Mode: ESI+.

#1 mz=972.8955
Low, up to 10%: [676.6303; 674.6166; 602.5251; 123.1175 [C9H15+]; 97.1018 [C7H13+]; 93.0705 [C7H9+]; 89.1163; 79.0548 [C6H7+]; 71.0862 [C5H11+]]
Mid, 10 to 30%: [675.6293 [C44H83O4+]; 673.6125 [C44H81O4+]; 601.5185 [C39H69O4+]; 109.1015 [C8H13+]; 95.0860 [C7H11+]; 83.0861 [C6H11+]; 81.0705 [C6H9+]; 69.0706 [C5H9+]]
Top, over 70%: [88.1126]
Interpretation: The ion is C62H118NO6+. Class: Glycerolipids. Elutes at 832 s.

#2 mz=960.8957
Mid, 10 to 30%: [687.6280 [C45H83O4+]; 662.6163; 604.5377; 577.5188 [C37H69O4+]; 135.1170 [C10H15+]; 121.1015 [C9H13+]; 109.1016 [C8H13+]; 97.1018 [C7H13+]; 85.1018 [C6H13+]; 83.0862 [C6H11+]; 71.0863 [C5H11+]; 69.0706 [C5H9+]; 67.0550 [C5H7+]]
High, 30 to 70%: [603.5350 [C39H71O4+]; 102.1283; 95.0861 [C7H11+]; 81.0706 [C6H9+]]
Top, over 70%: [661.6130 [C43H81O4+]]
Interpretation: The ion is C61H118NO6+. Class: Glycerolipids. Elutes at 837 s.

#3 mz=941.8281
Low, up to 10%: [95.0861 [C7H11+]; 81.0706 [C6H9+]]
Top, over 70%: [88.1127 [C5H14N+]]
Interpretation: The ion is C59H109N2O6+. Another ion of the same compound would help confirm this. Elutes at 837 s.

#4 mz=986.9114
Mid, 10 to 30%: [690.6450; 688.6324; 602.5244; 135.1168 [C10H15+]; 121.1014 [C9H13+]; 102.1282; 97.1018 [C7H13+]; 93.0704 [C7H9+]; 85.1019 [C6H13+]; 83.0862 [C6H11+]; 71.0864 [C5H11+]]
High, 30 to 70%: [109.1016 [C8H13+]; 69.0707 [C5H9+]]
Top, over 70%: [689.6439 [C45H85O4+]; 687.6287 [C45H83O4+]; 601.5195 [C39H69O4+]; 95.0861 [C7H11+]; 81.0706 [C6H9+]]
Interpretation: The ion is C63H120NO6+. Class: Glycerolipids. Elutes at 838 s.

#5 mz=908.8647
Low, up to 10%: [663.6307 [C43H83O4+]; 111.1176 [C8H15+]]
Mid, 10 to 30%: [636.6013; 579.5345 [C37H71O4+]; 551.5042 [C35H67O4+]; 123.1172 [C9H15+]; 109.1016 [C8H13+]; 97.1017 [C7H13+]; 85.1018 [C6H13+]; 83.0863 [C6H11+]; 81.0705 [C6H9+]; 69.0707 [C5H9+]; 67.0549 [C5H7+]]
High, 30 to 70%: [635.5979 [C41H79O4+]; 608.5693; 95.0861 [C7H11+]; 71.0863 [C5H11+]]
Top, over 70%: [607.5662 [C39H75O4+]]
Interpretation: Level 3: TG 54:0 | C57H110O6 | [M+NH4]+. Sum composition; the individual chains are not resolved. Elutes at 840 s.

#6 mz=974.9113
Mid, 10 to 30%: [701.6431 [C46H85O4+]; 677.6436 [C44H85O4+]; 676.6370; 673.6137 [C44H81O4+]; 575.5056 [C37H67O4+]; 135.1173 [C10H15+]; 109.1017 [C8H13+]; 97.1018 [C7H13+]; 93.0705 [C7H9+]; 85.1018 [C6H13+]; 83.0863 [C6H11+]; 71.0861 [C5H11+]; 69.0706 [C5H9+]]
High, 30 to 70%: [603.5344 [C39H71O4+]; 95.0861 [C7H11+]; 81.0706 [C6H9+]]
Top, over 70%: [675.6276 [C44H83O4+]; 88.1128]
Interpretation: The ion is C62H120NO6+. Class: Glycerolipids. Elutes at 846 s.

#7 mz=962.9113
Mid, 10 to 30%: [690.6456; 578.5213]
High, 30 to 70%: [664.6317; 661.6132 [C43H81O4+]; 605.5494 [C39H73O4+]; 109.1016 [C8H13+]; 102.1281; 97.1016 [C7H13+]; 85.1018 [C6H13+]; 83.0862 [C6H11+]; 81.0705 [C6H9+]; 71.0863 [C5H11+]; 69.0706 [C5H9+]; 67.0550 [C5H7+]]
Top, over 70%: [689.6440 [C45H85O4+]; 663.6278 [C43H83O4+]; 577.5195 [C37H69O4+]; 95.0861 [C7H11+]]
Interpretation: The ion is C61H120NO6+. Class: Glycerolipids. Elutes at 850 s.

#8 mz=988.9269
Low, up to 10%: [691.6586 [C45H87O4+]; 135.1169 [C10H15+]; 123.1172 [C9H15+]; 93.0705 [C7H9+]]
Mid, 10 to 30%: [690.6462; 687.6303 [C45H83O4+]; 604.5391; 121.1015 [C9H13+]; 109.1016 [C8H13+]; 97.1017 [C7H13+]; 85.1018 [C6H13+]; 83.0862 [C6H11+]; 71.0863 [C5H11+]; 69.0707 [C5H9+]]
High, 30 to 70%: [603.5347 [C39H71O4+]; 95.0861 [C7H11+]; 81.0706 [C6H9+]]
Top, over 70%: [689.6440 [C45H85O4+]]
Interpretation: The ion is C63H122NO6+. Class: Glycerolipids. Elutes at 851 s.

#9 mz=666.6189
Low, up to 10%: [175.1482 [C13H19+]; 149.1325 [C11H17+]; 133.1014 [C10H13+]; 123.1171 [C9H15+]; 121.1015 [C9H13+]; 107.0859 [C8H11+]; 93.0706 [C7H9+]; 83.0862 [C6H11+]; 71.0863 [C5H11+]; 69.0706 [C5H9+]]
Mid, 10 to 30%: [370.3550; 161.1326 [C12H17+]; 147.1169 [C11H15+]; 135.1170 [C10H15+]; 109.1016 [C8H13+]; 95.0861 [C7H11+]; 81.0706 [C6H9+]]
Top, over 70%: [369.3517 [C27H45+]]
Interpretation: Lipid: CE 18:2 (C45H76O2, [M+NH4]+). Elutes at 852 s.

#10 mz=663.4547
Low, up to 10%: [521.1493; 511.7812; 226.9521; 161.1326 [C12H17+]; 135.1172 [C10H15+]; 90.9771; 59.0612; 57.0708 [C4H9+]]
Mid, 10 to 30%: [496.2695; 81.0705 [C6H9+]]
High, 30 to 70%: [663.4474; 607.3906 [C38H56O4P+ (loss of C4H8)]; 551.3286 [C34H48O4P+]; 439.2027 [C26H32O4P+]; 383.1425 [C22H24O4P+]; 369.3503; 327.0794]
Top, over 70%: [495.2664 [C30H40O4P+]]
Interpretation: Ion C42H64O4P+, likely [M+H]+ of C42H63O4P; structure open. Elutes at 875 s.
Structure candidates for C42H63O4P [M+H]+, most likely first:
Tris(2,4-di-tert-butylphenyl)phosphate, CC(C)(C)c1ccc(OP(=O)(Oc2ccc(C(C)(C)C)cc2C(C)(C)C)Oc2ccc(C(C)(C)C)cc2C(C)(C)C)c(C(C)(C)C)c1, p=0.30
tris(3,5-ditert-butylphenyl) phosphate, CC(C)(C)c1cc(OP(=O)(Oc2cc(C(C)(C)C)cc(C(C)(C)C)c2)Oc2cc(C(C)(C)C)cc(C(C)(C)C)c2)cc(C(C)(C)C)c1, p=0.04
tris(3,4-ditert-butylphenyl) phosphate, CC(C)(C)c1ccc(OP(=O)(Oc2ccc(C(C)(C)C)c(C(C)(C)C)c2)Oc2ccc(C(C)(C)C)c(C(C)(C)C)c2)cc1C(C)(C)C, p=0.03
something else, p=0.63

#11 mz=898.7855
Mid, 10 to 30%: [881.7579 [C57H101O6+ (loss of NH3)]; 602.5201; 135.1170 [C10H15+]; 123.1171 [C9H15+]; 121.1014 [C9H13+]; 107.0860 [C8H11+]; 97.1019 [C7H13+]; 83.0861 [C6H11+]; 79.0550 [C6H7+]; 69.0706 [C5H9+]]
High, 30 to 70%: [600.5078; 599.5049 [C39H67O4+]; 109.1015 [C8H13+]; 93.0705 [C7H9+]]
Top, over 70%: [601.5192 [C39H69O4+]; 95.0860 [C7H11+]; 81.0706 [C6H9+]; 67.0550 [C5H7+]]
Interpretation: The ion is C57H104NO6+. Class: Glycerolipids. Elutes at 953 s.

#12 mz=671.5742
Low, up to 10%: [516.9216; 370.7017; 318.1377; 251.2740 [C18H35+]; 226.9529; 224.1487; 197.9635; 124.0978; 123.8809; 122.9328; 119.0862 [C9H11+]; 91.9297; 90.9772; 88.1130]
Mid, 10 to 30%: [303.2305 [C18H32NaO2+]; 73.0294 [C3H5O2+]]
Top, over 70%: [671.5753 [C45H76NaO2+ (precursor)]]
Interpretation: Lipid CE 18:2 (C45H76O2, [M+Na]+); chains and positions are not fixed. Another ion of the same compound would help confirm this. Elutes at 988 s.

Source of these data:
Run type: pooled QC
Title: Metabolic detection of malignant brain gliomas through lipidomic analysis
